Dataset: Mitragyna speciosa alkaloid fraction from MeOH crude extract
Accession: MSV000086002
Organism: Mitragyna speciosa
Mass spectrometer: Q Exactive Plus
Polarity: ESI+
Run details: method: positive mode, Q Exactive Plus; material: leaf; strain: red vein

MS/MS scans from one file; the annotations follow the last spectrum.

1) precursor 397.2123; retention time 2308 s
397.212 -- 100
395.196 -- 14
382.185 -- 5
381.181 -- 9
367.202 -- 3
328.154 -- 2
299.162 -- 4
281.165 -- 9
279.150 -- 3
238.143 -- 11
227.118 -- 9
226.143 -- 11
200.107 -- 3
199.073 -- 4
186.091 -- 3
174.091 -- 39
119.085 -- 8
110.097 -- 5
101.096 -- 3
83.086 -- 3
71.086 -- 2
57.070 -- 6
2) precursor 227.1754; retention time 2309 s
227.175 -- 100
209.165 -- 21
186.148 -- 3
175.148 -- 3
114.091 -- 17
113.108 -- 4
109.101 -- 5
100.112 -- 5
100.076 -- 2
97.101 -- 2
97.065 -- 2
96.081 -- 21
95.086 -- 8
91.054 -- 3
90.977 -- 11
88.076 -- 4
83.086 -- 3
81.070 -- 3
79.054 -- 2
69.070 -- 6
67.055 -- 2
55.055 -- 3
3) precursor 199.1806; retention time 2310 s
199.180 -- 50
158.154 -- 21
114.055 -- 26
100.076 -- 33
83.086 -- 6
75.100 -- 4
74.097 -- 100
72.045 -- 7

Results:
1 (397.2123): Ion C23H29N2O4+, likely [M+H]+ of C23H28N2O4; structure open.
Annotated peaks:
  57.070: C4H9+
  71.086: C5H11+
  83.086: C6H11+
  101.096: C6H13O+
  110.097: C7H12N+
  119.085: C9H11+
  174.091: C11H12NO+
  186.091: C12H12NO+
  200.107: C13H14NO+ loss of C10H15NO3
  226.143: C12H20NO3+ loss of C11H9NO
  227.118: C14H15N2O+ loss of C9H14O3
  238.143: C13H20NO3+ loss of C10H9NO
  279.150: C18H19N2O+ loss of C5H10O3
  281.165: C18H21N2O+ loss of C5H8O3
  328.154: C19H22NO4+ loss of C4H7N
  367.202: C22H27N2O3+ loss of CH2O
  381.181: C22H25N2O4+ loss of CH4
  397.212: C23H29N2O4+ precursor
Chance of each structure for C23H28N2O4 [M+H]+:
  Paynantheine, C=CC1CN2CCc3c([nH]c4cccc(OC)c34)C2CC1C(=COC)C(=O)OC (0.31)
  not listed (0.69)
2 (227.1754): Best ion formula, uncertain: C12H23N2O2+.
Annotated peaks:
  55.055: C4H7+ loss of C8H16N2O2
  67.055: C5H7+ loss of C7H16N2O2
  69.070: C5H9+ loss of C7H14N2O2
  79.054: C6H7+ loss of C6H16N2O2
  81.070: C6H9+ loss of C6H14N2O2
  83.086: C6H11+ loss of C6H12N2O2
  88.076: C4H10NO+ loss of C8H13NO
  91.054: C7H7+ loss of C5H16N2O2
  95.086: C7H11+ loss of C5H12N2O2
  96.081: C6H10N+ loss of C6H13NO2
  97.065: C6H9O+ loss of C6H14N2O
  97.101: C7H13+ loss of C5H10N2O2
  100.076: C5H10NO+ loss of C7H13NO
  100.112: C6H14N+ loss of C6H9NO2
  109.101: C8H13+ loss of C4H10N2O2
  113.108: C6H13N2+ loss of C6H10O2
  114.091: C6H12NO+ loss of C6H11NO
  186.148: C10H20NO2+ loss of C2H3N
  209.165: C12H21N2O+ loss of H2O
  227.175: C12H23N2O2+ precursor
3 (199.1806): Ion C11H23N2O+, likely [M+H]+ of C11H22N2O; structure open. Class: Organic carbonic acids and derivatives.
Annotated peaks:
  72.045: C3H6NO+ loss of C8H17N
  74.097: C4H12N+ loss of C7H11NO
  83.086: C6H11+ loss of C5H12N2O
  100.076: C5H10NO+ loss of C6H13N
  158.154: C9H20NO+ loss of C2H3N
  199.180: C11H23N2O+ precursor
Chance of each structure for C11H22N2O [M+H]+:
  3-cyclohexyl-1,1-diethylurea, CCN(CC)C(=O)NC1CCCCC1 (0.20)
  not listed (0.80)
